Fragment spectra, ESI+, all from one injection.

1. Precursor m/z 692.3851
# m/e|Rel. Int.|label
81.033|48|C5H5O+
81.070|12|C6H9+
83.085|37|C6H11+
91.054|13|C7H7+
95.049|25|C6H7O+
105.070|13|C8H9+
111.080|13|C7H11O+
119.085|12|C9H11+
121.101|10|C9H13+
131.085|11|C10H11+
133.101|12|C10H13+
147.117|22|C11H15+
157.101|22|C12H13+
175.112|39|C12H15O+
193.122|100|C12H17O2+
211.133|86|C12H19O3+
267.160|27|
285.171|40|C18H23NO2+•
Interpretation: The ion is C33H58NO14+. Retention time: 7.4 min.

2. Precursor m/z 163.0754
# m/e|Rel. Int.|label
79.054|11|C6H7+ (loss of C4H4O2)
80.930|11|
80.945|29|
89.038|6|C7H5+ (loss of C3H6O2)
91.054|13|C7H7+ (loss of C3H4O2)
93.070|5|C7H9+ (loss of C3H2O2)
95.049|11|C6H7O+ (loss of C4H4O)
98.940|7|
98.955|35|
103.054|100|C8H7+ (loss of C2H4O2)
105.069|9|C8H9+ (loss of C2H2O2)
107.085|5|C8H11+ (loss of C2O2)
115.054|7|C9H7+ (loss of CH4O2)
116.966|81|
117.070|17|C9H9+ (loss of CH2O2)
131.049|19|C9H7O+ (loss of CH4O)
139.982|11|
140.030|6|
Interpretation: The ion is C10H11O2+. Retention time: 7.5 min.

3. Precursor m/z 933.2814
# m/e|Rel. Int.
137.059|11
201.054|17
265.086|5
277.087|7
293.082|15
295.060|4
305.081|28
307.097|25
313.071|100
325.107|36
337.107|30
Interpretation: Unassigned. Retention time: 7.0 min.

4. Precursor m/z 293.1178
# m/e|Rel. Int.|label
103.054|9|C8H7+ (loss of C11H10O3)
105.070|11|C8H9+ (loss of C11H8O3)
107.049|41|C7H7O+ (loss of C12H10O2)
121.065|37|C8H9O+ (loss of C11H8O2)
131.049|33|C9H7O+ (loss of C10H10O2)
133.065|100|C9H9O+ (loss of C10H8O2)
135.044|62|C8H7O2+ (loss of C11H10O)
137.060|16|C8H9O2+ (loss of C11H8O)
145.065|14|C10H9O+ (loss of C9H8O2)
149.060|52|C9H9O2+ (loss of C10H8O)
157.065|8|C11H9O+ (loss of C8H8O2)
161.060|51|C10H9O2+ (loss of C9H8O)
169.065|9|C12H9O+ (loss of C7H8O2)
171.080|10|C12H11O+ (loss of C7H6O2)
233.097|10|
235.112|16|
261.092|8|
263.107|11|
Interpretation: The ion is C19H17O3+. Retention time: 7.7 min.

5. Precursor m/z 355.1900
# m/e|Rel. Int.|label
136.052|11|C8H8O2+•
137.060|5|C8H9O2+
147.081|5|C10H11O+
151.075|100|C9H11O2+
163.075|8|C10H11O2+ (loss of C12H16O2)
165.091|11|C10H13O2+ (loss of C12H14O2)
177.091|13|C11H13O2+ (loss of C11H14O2)
189.091|5|C12H13O2+ (loss of C10H14O2)
340.167|4|
Interpretation: The ion is C22H27O4+. Retention time: 7.3 min.

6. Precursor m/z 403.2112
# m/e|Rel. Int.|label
151.075|100|C9H11O2+
165.091|5|C10H13O2+
166.062|10|
177.091|10|C11H13O2+
181.086|57|C10H13O3+
193.086|4|C11H13O3+
203.106|5|C13H15O2+
Interpretation: C23H31O6+; most likely C23H30O6 as [M+H]+. No structure assigned. Retention time: 7.3 min.
Structure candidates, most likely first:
  COc1ccc(CC2COCC2Cc2cc(OC)c(OC)c(OC)c2)cc1OC as [M+H]+ (in silico) (21%)
  COc1ccc(CC(CO)C(CO)Cc2cc(OC)c(OC)c(OC)c2)cc1OC as [M+H-H2O]+ (4%)
  other (75%)

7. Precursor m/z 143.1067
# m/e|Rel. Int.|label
55.054|31|C4H7+ (loss of C4H8O2)
57.070|34|C4H9+ (loss of C4H6O2)
65.039|8|C5H5+ (loss of C3H10O2)
67.054|18|C5H7+ (loss of C3H8O2)
71.049|100|C4H7O+ (loss of C4H8O)
73.065|8|C4H9O+ (loss of C4H6O)
78.997|11|
79.054|6|C6H7+ (loss of C2H8O2)
83.049|9|C5H7O+ (loss of C3H8O)
85.065|17|C5H9O+ (loss of C3H6O)
91.054|5|C7H7+ (loss of CH8O2)
97.008|8|
107.086|6|C8H11+ (loss of 2 H2O)
Interpretation: The ion is C8H15O2+. Retention time: 7.4 min.

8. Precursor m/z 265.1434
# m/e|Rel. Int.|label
145.064|6|C10H9O+ (loss of C5H12O3)
173.096|36|C12H13O+ (loss of C3H8O3)
175.076|6|C11H11O2+ (loss of C4H10O2)
181.086|6|C10H13O3+ (loss of C5H8O)
185.096|5|C13H13O+ (loss of C2H8O3)
188.083|6|
189.091|15|C12H13O2+ (loss of C3H8O2)
191.070|7|C11H11O3+ (loss of C4H10O)
201.091|56|C13H13O2+ (loss of C2H8O2)
203.070|8|C12H11O3+ (loss of C3H10O)
203.106|7|C13H15O2+ (loss of C2H6O2)
204.114|11|C13H16O2+•
205.086|6|C12H13O3+ (loss of C3H8O)
216.114|100|C14H16O2+•
217.086|21|C13H13O3+ (loss of C2H8O)
220.109|5|
232.109|8|
247.133|5|
Interpretation: The ion is C15H21O4+. Retention time: 7.3 min.

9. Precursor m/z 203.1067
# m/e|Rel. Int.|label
79.054|7|C6H7+ (loss of C7H8O2)
81.070|10|C6H9+ (loss of C7H6O2)
91.054|8|C7H7+ (loss of C6H8O2)
95.085|10|C7H11+ (loss of C6H4O2)
105.069|23|C8H9+ (loss of C5H6O2)
115.054|13|C9H7+ (loss of C4H8O2)
119.085|11|C9H11+ (loss of C4H4O2)
128.062|100|C10H8+•
143.085|64|C11H11+ (loss of C2H4O2)
145.064|21|C10H9O+ (loss of C3H6O)
147.117|9|C11H15+ (loss of C2O2)
159.044|10|C10H7O2+ (loss of C3H8)
160.052|13|C10H8O2+•
171.080|15|C12H11O+ (loss of CH4O)
173.060|8|C11H9O2+ (loss of C2H6)
174.067|16|C11H10O2+•
175.075|7|C11H11O2+ (loss of C2H4)
188.083|15|C12H12O2+•
Interpretation: The ion is C13H15O2+. Retention time: 7.2 min.

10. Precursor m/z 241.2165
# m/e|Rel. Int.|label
55.054|48|C4H7+ (loss of C11H22O2)
57.070|9|C4H9+ (loss of C11H20O2)
67.054|25|C5H7+ (loss of C10H22O2)
69.070|41|C5H9+ (loss of C10H20O2)
79.054|12|C6H7+ (loss of C9H22O2)
81.070|100|C6H9+ (loss of C9H20O2)
83.086|13|C6H11+ (loss of C9H18O2)
85.065|8|C5H9O+ (loss of C10H20O)
93.070|24|C7H9+ (loss of C8H20O2)
95.086|74|C7H11+ (loss of C8H18O2)
99.081|5|C6H11O+ (loss of C9H18O)
107.086|20|C8H11+ (loss of C7H18O2)
109.102|29|C8H13+ (loss of C7H16O2)
121.102|10|C9H13+ (loss of C6H16O2)
123.117|12|C9H15+ (loss of C6H14O2)
135.118|8|
137.133|11|C10H17+ (loss of C5H12O2)
149.133|5|
Interpretation: The ion is C15H29O2+. Retention time: 7.6 min.

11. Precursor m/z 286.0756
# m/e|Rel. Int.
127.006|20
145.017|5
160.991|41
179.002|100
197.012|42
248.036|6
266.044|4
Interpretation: Unknown. Retention time: 7.7 min.

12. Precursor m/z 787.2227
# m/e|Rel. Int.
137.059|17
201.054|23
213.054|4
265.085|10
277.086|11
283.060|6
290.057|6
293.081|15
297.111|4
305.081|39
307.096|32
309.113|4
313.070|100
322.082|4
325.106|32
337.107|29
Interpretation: Not annotated. Retention time: 7.1 min.

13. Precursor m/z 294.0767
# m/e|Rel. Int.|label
192.080|5|C14H10N+ (loss of C3H2O4)
195.068|11|C13H9NO+•
223.063|5|
233.047|10|
251.031|4|
251.058|36|C15H9NO3+•
261.042|15|
266.081|10|C16H12NO3+ (loss of CO)
276.065|24|C17H10NO3+ (loss of H2O)
279.018|5|
279.053|100|C16H9NO4+•
294.076|27|precursor
Interpretation: C17H12NO4+; most likely C17H11NO4 as [M+H]+. No structure assigned. Retention time: 7.1 min.

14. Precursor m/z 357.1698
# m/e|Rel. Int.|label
107.049|7|C7H7O+
121.064|9|C8H9O+
135.044|10|C8H7O2+
137.059|100|C8H9O2+
149.059|11|C9H9O2+
151.039|5|C8H7O3+
151.075|67|C9H11O2+
153.054|7|C8H9O3+
163.076|6|C10H11O2+ (loss of C11H14O3)
165.091|6|C10H13O2+ (loss of C11H12O3)
175.075|13|C11H11O2+ (loss of C10H14O3)
177.090|5|C11H13O2+ (loss of C10H12O3)
188.083|19|C12H12O2+•
203.106|36|C13H15O2+ (loss of C8H10O3)
205.122|7|C13H17O2+ (loss of C8H8O3)
215.106|20|C14H15O2+ (loss of C7H10O3)
297.112|8|C18H17O4+ (loss of C3H8O)
311.127|5|C19H19O4+ (loss of C2H6O)
Interpretation: The ion is C21H25O5+. Retention time: 7.1 min.

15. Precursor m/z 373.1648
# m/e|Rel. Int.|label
103.054|5|C8H7+
131.049|10|C9H7O+
133.064|11|C9H9O+
137.059|100|C8H9O2+
151.038|7|C8H7O3+
151.075|13|C9H11O2+
163.075|24|C10H11O2+
165.054|55|C9H9O3+
175.075|8|C11H11O2+ (loss of C10H14O4)
189.091|5|C12H13O2+ (loss of C9H12O4)
191.070|9|C11H11O3+ (loss of C10H14O3)
Interpretation: The ion is C21H25O6+. Retention time: 7.1 min.

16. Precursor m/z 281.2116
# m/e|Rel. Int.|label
67.054|13|C5H7+
69.070|12|C5H9+
79.054|16|C6H7+
81.070|100|C6H9+
93.070|50|C7H9+ (loss of C10H20O3)
95.086|28|C7H11+ (loss of C10H18O3)
97.065|7|C6H9O+ (loss of C11H20O2)
105.070|21|C8H9+ (loss of C9H20O3)
107.086|49|C8H11+ (loss of C9H18O3)
109.101|26|C8H13+ (loss of C9H16O3)
119.086|24|C9H11+ (loss of C8H18O3)
121.102|10|C9H13+ (loss of C8H16O3)
123.081|10|C8H11O+ (loss of C9H18O2)
123.117|12|C9H15+ (loss of C8H14O3)
133.102|12|C10H13+ (loss of C7H16O3)
135.117|24|C10H15+ (loss of C7H14O3)
137.097|17|
147.117|9|C11H15+ (loss of C6H14O3)
Interpretation: The ion is C17H29O3+. Retention time: 7.7 min.

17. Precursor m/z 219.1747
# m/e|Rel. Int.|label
67.054|30|C5H7+ (loss of C10H16O)
81.070|62|C6H9+ (loss of C9H14O)
91.054|49|C7H7+ (loss of C8H16O)
93.069|55|C7H9+ (loss of C8H14O)
95.085|43|C7H11+ (loss of C8H12O)
105.070|71|C8H9+ (loss of C7H14O)
107.085|46|C8H11+ (loss of C7H12O)
119.085|70|C9H11+ (loss of C6H12O)
121.101|33|C9H13+ (loss of C6H10O)
129.069|94|
131.085|100|C10H11+ (loss of C5H12O)
133.101|32|C10H13+ (loss of C5H10O)
141.070|68|
145.101|37|C11H13+ (loss of C4H10O)
158.072|32|
159.116|28|C12H15+ (loss of C3H8O)
161.132|29|C12H17+ (loss of C3H6O)
174.067|94|
Interpretation: The ion is C15H23O+. Retention time: 7.0 min.

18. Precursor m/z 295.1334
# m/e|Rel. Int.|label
105.069|10|C8H9+ (loss of C11H10O3)
107.049|100|C7H7O+ (loss of C12H12O2)
121.064|15|C8H9O+ (loss of C11H10O2)
131.049|4|C9H7O+ (loss of C10H12O2)
133.064|50|C9H9O+ (loss of C10H10O2)
135.044|20|C8H7O2+ (loss of C11H12O)
145.064|9|C10H9O+ (loss of C9H10O2)
161.059|6|C10H9O2+ (loss of C9H10O)
Interpretation: The ion is C19H19O3+. Retention time: 7.1 min.

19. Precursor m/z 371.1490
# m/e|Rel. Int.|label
135.044|37|C8H7O2+
137.059|68|C8H9O2+
165.055|100|C9H9O3+
167.070|5|C9H11O3+
203.070|5|C12H11O3+ (loss of C9H12O3)
Interpretation: The ion is C21H23O6+. Retention time: 7.8 min.

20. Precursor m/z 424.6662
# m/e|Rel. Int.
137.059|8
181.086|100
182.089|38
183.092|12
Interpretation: Unknown. Retention time: 7.2 min.

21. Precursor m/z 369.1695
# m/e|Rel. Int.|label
103.054|9|C8H7+
131.049|38|C9H7O+
137.060|100|C8H9O2+
151.075|84|C9H11O2+
163.075|74|C10H11O2+
166.062|24|C9H10O3+•
175.076|12|C11H11O2+ (loss of C11H14O3)
176.083|27|C11H12O2+•
180.078|20|C10H12O3+•
181.086|54|C10H13O3+ (loss of C12H12O2)
187.075|23|C12H11O2+ (loss of C10H14O3)
195.102|57|C11H15O3+ (loss of C11H10O2)
201.091|13|C13H13O2+ (loss of C9H12O3)
207.102|59|C12H15O3+ (loss of C10H10O2)
214.099|10|
219.102|17|C13H15O3+ (loss of C9H10O2)
323.128|9|C20H19O4+ (loss of C2H6O)
338.151|14|C21H22O4+•
Interpretation: The ion is C22H25O5+. Retention time: 7.3 min.

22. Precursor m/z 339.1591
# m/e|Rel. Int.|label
103.054|6|C8H7+
121.065|4|C8H9O+
131.049|29|C9H7O+
136.052|4|
137.060|24|C8H9O2+
146.072|8|
150.067|7|
151.075|100|C9H11O2+ (loss of C12H12O2)
163.075|48|C10H11O2+ (loss of C11H12O2)
165.091|84|C10H13O2+ (loss of C11H10O2)
175.075|13|C11H11O2+ (loss of C10H12O2)
177.055|4|C10H9O3+ (loss of C11H14O)
177.091|64|C11H13O2+ (loss of C10H10O2)
187.075|6|C12H11O2+ (loss of C9H12O2)
189.091|13|C12H13O2+ (loss of C9H10O2)
201.091|6|C13H13O2+ (loss of C8H10O2)
308.140|5|
Interpretation: The ion is C21H23O4+. Retention time: 7.2 min.

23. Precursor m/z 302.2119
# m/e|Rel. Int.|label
67.054|12|C5H7+
69.070|100|C5H9+
81.069|48|C6H9+
93.069|10|C7H9+
95.085|13|C7H11+
107.085|12|C8H11+ (loss of C11H17NO2)
109.101|12|C8H13+ (loss of C11H15NO2)
123.116|23|C9H15+ (loss of C10H13NO2)
131.049|14|C9H7O+ (loss of C10H21NO)
137.060|14|C8H9O2+ (loss of C11H19N)
149.059|42|C9H9O2+ (loss of C10H19N)
161.059|21|C10H9O2+ (loss of C9H19N)
164.070|57|C9H10NO2+ (loss of C10H18)
173.059|15|C11H9O2+ (loss of C8H19N)
175.075|21|C11H11O2+ (loss of C8H17N)
189.090|8|C12H13O2+ (loss of C7H15N)
201.091|10|C13H13O2+ (loss of C6H15N)
206.886|8|
Interpretation: C19H28NO2+; most likely C19H27NO2 as [M+H]+. No structure assigned. Retention time: 7.0 min.
Structure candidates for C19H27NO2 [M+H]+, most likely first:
  CC(C)=CCCC(C)=CCC1NCCc2cc(O)c(O)cc21 (in silico) (19%)
  other (81%)

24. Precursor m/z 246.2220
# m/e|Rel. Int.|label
81.070|30|C6H9+ (loss of C11H19N)
93.070|22|C7H9+ (loss of C10H19N)
95.085|26|C7H11+ (loss of C10H17N)
105.069|23|C8H9+ (loss of C9H19N)
107.085|22|C8H11+ (loss of C9H17N)
108.080|100|C7H10N+ (loss of C10H18)
110.096|23|C7H12N+ (loss of C10H16)
119.085|26|C9H11+ (loss of C8H17N)
128.951|15|
133.101|15|C10H13+ (loss of C7H15N)
145.101|24|C11H13+ (loss of C6H15N)
147.117|22|C11H15+ (loss of C6H13N)
152.143|21|C10H18N+ (loss of C7H10)
159.116|18|C12H15+ (loss of C5H13N)
189.164|16|C14H21+ (loss of C3H7N)
203.166|21|C14H21N+•
204.175|17|C14H22N+ (loss of C3H6)
246.222|97|precursor
Interpretation: The ion is C17H28N+. Retention time: 7.4 min.

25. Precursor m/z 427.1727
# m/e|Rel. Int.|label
101.059|3|C5H9O2+
131.003|3|
159.041|34|C8H8NaO2+
160.044|13|
181.130|3|
189.052|16|C9H10NaO3+
190.056|4|
204.074|3|
245.079|10|
277.344|3|
397.129|4|
412.147|13|C21H25NaO7+•
420.073|4|
427.172|100|precursor
Interpretation: C22H28NaO7+; most likely C22H28O7 as [M+Na]+. No structure assigned. Retention time: 7.2 min.
Structure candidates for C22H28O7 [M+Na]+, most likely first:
  dihydroclusin, COc1cc(CC(CO)C(CO)Cc2ccc3c(c2)OCO3)cc(OC)c1OC (44%)
  other (56%)

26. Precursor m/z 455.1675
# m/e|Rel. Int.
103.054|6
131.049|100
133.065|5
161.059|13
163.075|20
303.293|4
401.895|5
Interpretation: Not annotated. Retention time: 7.6 min.

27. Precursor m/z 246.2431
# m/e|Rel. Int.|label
57.070|40|C4H9+ (loss of C10H23NO2)
70.065|58|
71.085|6|C5H11+ (loss of C9H21NO2)
88.075|100|
102.091|27|
106.086|47|
108.080|4|
228.233|12|
246.243|29|precursor
Interpretation: The ion is C14H32NO2+. Retention time: 7.5 min.

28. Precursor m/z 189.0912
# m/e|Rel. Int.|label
91.054|5|C7H7+ (loss of C5H6O2)
102.954|8|
105.069|8|C8H9+ (loss of C4H4O2)
114.970|5|
119.085|6|C9H11+ (loss of C3H2O2)
120.965|9|
121.028|6|C7H5O2+ (loss of C5H8)
128.062|33|C10H8+•
129.070|100|C10H9+ (loss of C2H4O2)
131.049|11|C9H7O+ (loss of C3H6O)
131.085|17|C10H11+ (loss of C2H2O2)
145.065|12|C10H9O+ (loss of C2H4O)
146.072|16|C10H10O+•
157.065|11|C11H9O+ (loss of CH4O)
158.072|18|C11H10O+•
159.044|9|C10H7O2+ (loss of C2H6)
174.068|67|C11H10O2+•
189.091|13|precursor
Interpretation: The ion is C12H13O2+. Retention time: 7.5 min.

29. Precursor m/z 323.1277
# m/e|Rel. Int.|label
103.054|15|C8H7+
131.049|85|C9H7O+ (loss of C11H12O3)
135.044|27|C8H7O2+ (loss of C12H12O2)
137.060|40|C8H9O2+ (loss of C12H10O2)
149.060|87|C9H9O2+ (loss of C11H10O2)
151.075|100|C9H11O2+ (loss of C11H8O2)
161.060|68|C10H9O2+ (loss of C10H10O2)
163.075|86|C10H11O2+ (loss of C10H8O2)
173.060|15|C11H9O2+ (loss of C9H10O2)
175.075|28|C11H11O2+ (loss of C9H8O2)
185.060|7|C12H9O2+ (loss of C8H10O2)
187.075|7|C12H11O2+ (loss of C8H8O2)
205.101|5|C16H13+ (loss of C4H6O4)
233.096|14|C17H13O+ (loss of C3H6O3)
261.091|6|C18H13O2+ (loss of C2H6O2)
263.107|5|C18H15O2+ (loss of C2H4O2)
265.123|5|C18H17O2+ (loss of C2H2O2)
291.102|6|C19H15O3+ (loss of CH4O)
Interpretation: The ion is C20H19O4+. Retention time: 7.8 min.

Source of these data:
Organism: Piper nigrum
Preparation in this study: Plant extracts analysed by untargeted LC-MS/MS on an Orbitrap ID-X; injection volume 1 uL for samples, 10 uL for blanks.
Sample metadata: method: Orbitrap ID-X, LC-MS/MS
Study: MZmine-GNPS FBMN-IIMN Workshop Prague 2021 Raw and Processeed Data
Tags: Workshop, Test-Data, Non-targeted LC-MS/MS, Pepper
